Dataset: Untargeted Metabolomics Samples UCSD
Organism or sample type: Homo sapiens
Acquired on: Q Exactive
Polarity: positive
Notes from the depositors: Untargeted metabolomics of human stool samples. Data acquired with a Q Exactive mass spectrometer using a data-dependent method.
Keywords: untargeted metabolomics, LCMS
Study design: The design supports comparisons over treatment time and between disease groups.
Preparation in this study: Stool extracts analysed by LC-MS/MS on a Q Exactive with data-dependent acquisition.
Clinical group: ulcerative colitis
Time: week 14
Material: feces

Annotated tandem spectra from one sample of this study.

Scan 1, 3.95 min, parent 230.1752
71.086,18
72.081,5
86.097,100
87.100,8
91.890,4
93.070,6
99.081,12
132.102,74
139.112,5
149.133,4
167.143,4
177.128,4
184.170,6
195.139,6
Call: Fragments: 132.102 C6H14NO2+, 86.097 C5H12N+. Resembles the [M+H]+ spectrum of Leu-C7:0 (CCCCCCC(=O)NC(CC(C)C)C(=O)O, m/z 244.1907); the precursor differs by -CH2. So [M+H]+ of C12H23NO3. Most simply one CH2 fewer (demethylated form or lower homolog), position undetermined. Treat the relationship as a lead only.

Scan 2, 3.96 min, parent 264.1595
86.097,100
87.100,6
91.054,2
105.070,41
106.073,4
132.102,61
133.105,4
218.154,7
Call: Fragments: 218.154 C14H20NO+, 132.102 C6H14NO2+, 105.070 C8H9+, 86.097 C5H12N+. Likely formula C15H21NO3 ([M+H]+, ion C15H22NO3+). Class: Carboxylic acids and derivatives. (p = 0.99)

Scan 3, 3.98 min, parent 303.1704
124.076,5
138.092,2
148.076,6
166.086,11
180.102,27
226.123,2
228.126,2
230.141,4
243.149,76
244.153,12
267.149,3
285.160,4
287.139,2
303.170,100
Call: Peaks explained: 243.149 C15H19N2O+, 180.102 C10H14NO2+, 166.086 C9H12NO2+, 148.076 C9H10NO+. Ion formula C17H23N2O3+; adduct and structure open. Class: Tetrapyrroles and derivatives. (p = 0.99)

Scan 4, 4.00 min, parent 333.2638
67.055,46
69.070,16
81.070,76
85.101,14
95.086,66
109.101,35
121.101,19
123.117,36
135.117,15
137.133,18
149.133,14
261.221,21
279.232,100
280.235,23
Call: Main product ions: 279.232 C18H31O2+, 95.086 C7H11+, 81.070 C6H9+, 67.055 C5H7+. Likely formula C18H36O5 ([M+H]+, ion C18H37O5+). Class: Fatty Acyls. (p = 0.99).
Possible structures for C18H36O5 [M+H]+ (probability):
- CCCCCC(O)C(O)CC(O)CCCCCCCCC(=O)O (in silico) 0.05
- 9,10,13-trihydroxystearic acid, CCCCCC(O)CCC(O)C(O)CCCCCCCC(=O)O 0.04
- 9,12,13-trihydroxyoctadecanoic acid, CCCCCC(O)C(O)CCC(O)CCCCCCCC(=O)O (in silico) 0.03
- none of these 0.88

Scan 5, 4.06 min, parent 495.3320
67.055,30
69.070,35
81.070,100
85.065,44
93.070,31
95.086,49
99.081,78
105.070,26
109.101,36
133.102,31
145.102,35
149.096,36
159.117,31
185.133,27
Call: Main product ions: 99.081 C6H11O+, 95.086 C7H11+, 81.070 C6H9+. Ion formula C28H47O7+; adduct and structure open. (p = 0.99).
Possible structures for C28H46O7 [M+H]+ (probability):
- Pladienolide A, CCC(O)C(C)C1OC1CC(C)C=CC=C(C)C1OC(=O)CC(O)CCC(C)(O)C(O)C=CC1C 0.10
- CCC(O)C(C)C1OC1CC(C)C=CC=CC1OC(=O)C(C)C(O)CCC(C)(O)C(O)C=CC1C 0.07
- CCC(O)C(C)C1OC1CC(C)(O)C=CC=C(C)C1OC(=O)CC(O)CCC(C)(O)CC=CC1C 0.04
- CCC(O)C(C)C1OC1CC(C)C=CC=C(C)C1OC(=O)CC(O)CCC(C)(O)CCC(=O)C1C 0.03
- none of these 0.76

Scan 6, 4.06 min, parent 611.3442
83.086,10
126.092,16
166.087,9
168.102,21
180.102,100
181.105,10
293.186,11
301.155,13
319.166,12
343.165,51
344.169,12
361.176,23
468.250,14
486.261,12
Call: Main product ions: 361.176 C19H25N2O5+, 343.165 C19H23N2O4+, 180.102 C10H14NO2+. Likely formula C33H46N4O7 ([M+H]+, ion C33H47N4O7+). Class: Tetrapyrroles and derivatives. (p = 0.95)

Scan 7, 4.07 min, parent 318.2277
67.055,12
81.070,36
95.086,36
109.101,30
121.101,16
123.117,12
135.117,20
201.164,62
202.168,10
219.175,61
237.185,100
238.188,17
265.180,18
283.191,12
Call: Peaks explained: 237.185 C15H25O2+, 201.164 C15H21+. Likely formula C16H28O5 ([M+NH4]+, ion C16H32NO5+). (p = 0.98)

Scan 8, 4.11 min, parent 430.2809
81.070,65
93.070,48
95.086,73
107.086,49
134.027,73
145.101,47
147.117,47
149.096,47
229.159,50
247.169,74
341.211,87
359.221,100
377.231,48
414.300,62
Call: Assigned ions: 359.221 C22H31O4+, 341.211 C22H29O3+. Ion formula C22H40NO7+; adduct and structure open. (p = 0.93)

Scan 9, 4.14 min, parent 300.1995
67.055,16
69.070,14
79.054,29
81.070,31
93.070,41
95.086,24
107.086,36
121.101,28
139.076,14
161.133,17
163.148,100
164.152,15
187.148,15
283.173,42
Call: Peaks explained: 283.173 C16H27O2S+, 163.148 C12H19+. Ion formula C16H30NO2S+; adduct and structure open. (p = 0.93)

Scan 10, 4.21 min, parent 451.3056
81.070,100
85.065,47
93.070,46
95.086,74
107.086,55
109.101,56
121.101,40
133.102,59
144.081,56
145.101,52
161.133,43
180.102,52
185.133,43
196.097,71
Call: Fragments: 133.102 C10H13+, 109.101 C8H13+, 95.086 C7H11+, 81.070 C6H9+. Ion formula C26H43O6+; adduct and structure open. (p = 0.95)

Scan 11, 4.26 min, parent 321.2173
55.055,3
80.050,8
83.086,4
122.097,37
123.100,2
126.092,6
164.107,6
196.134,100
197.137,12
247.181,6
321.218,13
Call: Assigned ions: 196.134 C11H18NO2+, 122.097 C8H12N+, 80.050 C5H6N+. Likely formula C18H28N2O3 ([M+H]+, ion C18H29N2O3+). (p = 0.86)

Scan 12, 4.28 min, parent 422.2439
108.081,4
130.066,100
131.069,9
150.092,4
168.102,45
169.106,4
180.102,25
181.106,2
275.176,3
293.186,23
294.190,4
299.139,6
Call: Peaks explained: 180.102 C10H14NO2+, 168.102 C9H14NO2+, 130.066 C9H8N+. Likely formula C25H31N3O3 ([M+H]+, ion C25H32N3O3+). (p = 0.90)

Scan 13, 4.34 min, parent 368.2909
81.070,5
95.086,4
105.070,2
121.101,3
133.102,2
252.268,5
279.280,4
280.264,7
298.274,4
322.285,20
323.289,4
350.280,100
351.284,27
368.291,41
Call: Peaks explained: 350.280 C20H36N3O2+, 322.285 C19H36N3O+. Likely formula C20H37N3O3 ([M+H]+, ion C20H38N3O3+). (p = 0.91)

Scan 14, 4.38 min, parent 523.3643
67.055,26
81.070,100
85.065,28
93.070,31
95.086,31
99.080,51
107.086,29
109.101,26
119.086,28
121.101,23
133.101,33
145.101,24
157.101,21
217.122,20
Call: Main product ions: 99.080 C6H11O+, 81.070 C6H9+. Level 4: C30H50O7 | [M+H]+.

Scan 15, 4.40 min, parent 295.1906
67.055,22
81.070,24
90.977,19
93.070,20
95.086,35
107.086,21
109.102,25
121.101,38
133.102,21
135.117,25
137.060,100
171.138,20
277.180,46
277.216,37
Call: Peaks explained: 277.180 C17H25O3+, 137.060 C8H9O2+, 135.117 C10H15+, 121.101 C9H13+, 109.102 C8H13+, 95.086 C7H11+. Ion formula C17H27O4+; adduct and structure open. (p = 1.00)

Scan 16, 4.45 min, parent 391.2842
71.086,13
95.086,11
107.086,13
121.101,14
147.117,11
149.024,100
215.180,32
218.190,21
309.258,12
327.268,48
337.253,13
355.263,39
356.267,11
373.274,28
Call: Fragment formulas: 327.268 C23H35O+, 149.024 C8H5O3+. Likely formula C24H38O4 ([M+H]+, ion C24H39O4+). Class: Steroids and steroid derivatives. (p = 0.84).
Possible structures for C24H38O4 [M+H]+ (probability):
- CC(CCC(=O)O)C1CCC2C3CCC4CCCCC4(C)C3C(=O)C(O)C12C 0.08
- 12alpha-hydroxy-3-oxo-5beta-cholan-24-oate, CC(CCC(=O)O)C1CCC2C3CCC4CC(=O)CCC4(C)C3CC(O)C12C 0.08
- 3beta-Hydroxy-11-oxo-5beta-cholan-24-oic Acid, CC(CCC(=O)O)C1CCC2C3CCC4CC(O)CCC4(C)C3C(=O)CC12C 0.05
- none of these 0.79

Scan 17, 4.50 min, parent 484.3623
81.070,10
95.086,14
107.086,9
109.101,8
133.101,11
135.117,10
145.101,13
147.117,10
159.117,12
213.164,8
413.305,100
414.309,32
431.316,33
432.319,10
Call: Fragment formulas: 431.316 C27H43O4+, 413.305 C27H41O3+, 159.117 C12H15+, 145.101 C11H13+, 133.101 C10H13+, 95.086 C7H11+. Likely formula C27H46O6 ([M+NH4]+, ion C27H50NO6+). Class: Steroids and steroid derivatives. (p = 0.96).
Possible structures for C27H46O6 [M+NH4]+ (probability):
- CC(CCC(O)C(C)C(=O)O)C1CCC2C3C(O)CC4CC(O)CCC4(C)C3CC(O)C12C 0.13
- CC(CCCC(C)(O)C(=O)O)C1CCC2C3C(O)CC4CC(O)CCC4(C)C3CC(O)C12C 0.11
- CC(CCC(O)C(C)C(=O)O)C1C(O)CC2C3C(O)CC4CC(O)CCC4(C)C3CCC21C 0.03
- none of these 0.73

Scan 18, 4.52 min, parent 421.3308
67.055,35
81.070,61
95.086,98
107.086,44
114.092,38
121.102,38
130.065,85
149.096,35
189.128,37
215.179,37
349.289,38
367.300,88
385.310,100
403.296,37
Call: Main product ions: 385.310 C26H41O2+, 367.300 C26H39O+, 95.086 C7H11+. Ion formula C26H45O4+; adduct and structure open. Class: Steroids and steroid derivatives. (p = 0.97)

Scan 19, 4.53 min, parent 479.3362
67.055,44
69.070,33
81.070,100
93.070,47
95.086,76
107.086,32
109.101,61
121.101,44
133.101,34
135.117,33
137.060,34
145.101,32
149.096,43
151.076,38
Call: Ion formula C28H47O6+; adduct and structure open. (p = 0.94)

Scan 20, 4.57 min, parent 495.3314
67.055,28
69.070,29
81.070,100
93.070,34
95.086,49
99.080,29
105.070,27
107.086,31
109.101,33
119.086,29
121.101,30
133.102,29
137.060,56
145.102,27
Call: Fragments: 137.060 C8H9O2+, 95.086 C7H11+, 81.070 C6H9+. Ion formula C28H47O7+; adduct and structure open. (p = 0.99).
Possible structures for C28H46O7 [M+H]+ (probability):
- Pladienolide A, CCC(O)C(C)C1OC1CC(C)C=CC=C(C)C1OC(=O)CC(O)CCC(C)(O)C(O)C=CC1C 0.10
- CCC(O)C(C)C1OC1CC(C)C=CC=CC1OC(=O)C(C)C(O)CCC(C)(O)C(O)C=CC1C 0.07
- CCC(O)C(C)C1OC1CC(C)(O)C=CC=C(C)C1OC(=O)CC(O)CCC(C)(O)CC=CC1C 0.04
- CCC(O)C(C)C1OC1CC(C)C=CC=C(C)C1OC(=O)CC(O)CCC(C)(O)CCC(=O)C1C 0.03
- none of these 0.76

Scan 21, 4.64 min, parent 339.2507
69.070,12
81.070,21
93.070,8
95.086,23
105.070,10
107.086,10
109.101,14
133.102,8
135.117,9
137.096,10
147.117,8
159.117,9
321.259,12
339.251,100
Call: Likely formula C18H36O4 ([M+Na]+, ion C18H36NaO4+). Class: Fatty Acyls. Another ion of the same compound would help confirm this. (p = 0.92)

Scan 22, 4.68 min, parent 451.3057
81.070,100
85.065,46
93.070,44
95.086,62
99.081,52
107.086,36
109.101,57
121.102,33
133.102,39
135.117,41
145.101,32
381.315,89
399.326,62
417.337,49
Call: Fragment formulas: 109.101 C8H13+, 99.081 C6H11O+, 95.086 C7H11+, 93.070 C7H9+, 85.065 C5H9O+, 81.070 C6H9+. Ion formula C26H43O6+; adduct and structure open. (p = 0.95)

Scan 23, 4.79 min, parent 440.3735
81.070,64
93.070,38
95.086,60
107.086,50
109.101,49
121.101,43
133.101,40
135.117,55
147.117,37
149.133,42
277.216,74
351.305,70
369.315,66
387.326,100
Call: Fragments: 387.326 C26H43O2+, 369.315 C26H41O+, 351.305 C26H39+, 81.070 C6H9+. Tentative composition C26H50NO4+. (p = 0.83).
Possible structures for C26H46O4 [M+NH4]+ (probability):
- CCC1C(O)C2C3CCC(C(C)CCCO)C3(C)CC(O)C2C2(C)CCC(O)CC12 0.06
- CCC1C(C)CC(O)CCCC2CCC3(C)C(C(C)CCC(=O)O)CCC3C2C1O 0.05
- CC(CCC(C)(C)O)C1CCC2C3C(O)CC4CC(O)CCC4(C)C3CC(O)C12C 0.04
- none of these 0.85

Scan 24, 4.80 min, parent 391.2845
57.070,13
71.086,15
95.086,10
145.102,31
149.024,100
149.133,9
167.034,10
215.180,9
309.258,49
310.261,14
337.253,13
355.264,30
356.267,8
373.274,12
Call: Fragment formulas: 309.258 C23H33+, 149.024 C8H5O3+. Ion formula C24H39O4+; adduct and structure open. Class: Steroids and steroid derivatives. (p = 1.00)

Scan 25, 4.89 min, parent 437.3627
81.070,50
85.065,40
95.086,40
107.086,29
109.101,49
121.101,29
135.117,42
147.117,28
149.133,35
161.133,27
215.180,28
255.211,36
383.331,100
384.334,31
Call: Main product ions: 383.331 C27H43O+, 135.117 C10H15+, 109.101 C8H13+. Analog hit: 5beta-Bufol | CC(CCCC(C)(O)CO)C1CCC2C3C(O)CC4CC(O)CCC4(C)C3CC(O)C12C | [M+H-H2O]+ | delta +2.0157 | +H2. Ion formula C27H49O4+. Treat the relationship as a lead only.

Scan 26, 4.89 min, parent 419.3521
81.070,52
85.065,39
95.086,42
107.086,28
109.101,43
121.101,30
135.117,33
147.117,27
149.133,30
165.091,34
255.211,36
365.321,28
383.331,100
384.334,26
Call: Fragments: 383.331 C27H43O+, 109.101 C8H13+, 95.086 C7H11+, 81.070 C6H9+. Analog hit: Panaxadiol | CC1(C)CCCC(C)(C2CCC3(C)C2C(O)CC2C4(C)CCC(O)C(C)(C)C4CCC23C)O1 | [M+H]+ | delta -42.0470 | -C3H6. Formula C27H46O3, [M+H]+. The formula is firmer than the structure.

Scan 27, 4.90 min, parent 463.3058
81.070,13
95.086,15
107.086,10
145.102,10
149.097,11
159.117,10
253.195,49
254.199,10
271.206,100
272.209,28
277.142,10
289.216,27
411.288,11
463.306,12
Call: Assigned ions: 289.216 C19H29O2+, 271.206 C19H27O+, 253.195 C19H25+. Likely formula C27H42O6 ([M+H]+, ion C27H43O6+). (p = 0.93)

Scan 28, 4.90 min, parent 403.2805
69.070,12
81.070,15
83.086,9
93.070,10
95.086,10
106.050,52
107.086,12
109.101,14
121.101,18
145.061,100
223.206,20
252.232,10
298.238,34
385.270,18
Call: Main product ions: 298.238 C17H32NO3+, 223.206 C15H27O+, 145.061 C5H9N2O3+, 106.050 C3H8NO3+. Likely formula C20H38N2O6 ([M+H]+, ion C20H39N2O6+). Class: Carboxylic acids and derivatives. (p = 0.99).
Possible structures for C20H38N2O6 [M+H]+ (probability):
- CCCCCCCCCCCCC(O)CC(=O)NCC(=O)NC(CO)C(=O)O (in silico) 0.06
- CC(C)CCCCCCCCCC(O)CC(=O)NCC(=O)NC(CO)C(=O)O (in silico) 0.05
- none of these 0.89

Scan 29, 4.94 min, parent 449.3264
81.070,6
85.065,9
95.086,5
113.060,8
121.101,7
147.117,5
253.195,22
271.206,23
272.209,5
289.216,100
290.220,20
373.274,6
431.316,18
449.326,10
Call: Ion formula C27H45O5+; adduct and structure open. Class: Steroids and steroid derivatives. (p = 1.00)

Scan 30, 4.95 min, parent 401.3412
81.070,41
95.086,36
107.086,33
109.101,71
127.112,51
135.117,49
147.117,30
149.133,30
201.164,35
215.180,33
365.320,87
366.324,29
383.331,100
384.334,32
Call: Fragment formulas: 383.331 C27H43O+, 365.320 C27H41+, 109.101 C8H13+. Ion formula C27H45O2+; adduct and structure open. Class: Steroids and steroid derivatives. (p = 1.00)

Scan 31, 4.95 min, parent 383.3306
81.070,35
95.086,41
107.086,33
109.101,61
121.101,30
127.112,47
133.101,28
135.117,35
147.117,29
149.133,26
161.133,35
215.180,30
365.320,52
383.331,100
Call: Fragments: 365.320 C27H41+, 135.117 C10H15+, 127.112 C8H15O+, 109.101 C8H13+, 95.086 C7H11+, 81.070 C6H9+. Ion formula C27H43O+; adduct and structure open. Class: Steroids and steroid derivatives. (p = 1.00) Co-elutes with 25, which gives this ion as a fragment: possibly formed in the source.

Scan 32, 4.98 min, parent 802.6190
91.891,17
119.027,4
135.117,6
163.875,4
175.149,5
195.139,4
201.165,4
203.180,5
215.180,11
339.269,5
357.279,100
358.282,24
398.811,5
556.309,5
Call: Ion formula C48H84NO8+; adduct and structure open. Another ion of the same compound would help confirm this. (p = 0.92)

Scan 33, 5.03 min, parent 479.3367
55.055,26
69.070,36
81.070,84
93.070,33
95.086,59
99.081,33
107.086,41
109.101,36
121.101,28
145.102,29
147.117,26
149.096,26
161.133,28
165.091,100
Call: Assigned ions: 165.091 C10H13O2+, 81.070 C6H9+. Tentative composition C28H47O6+. (p = 0.81)
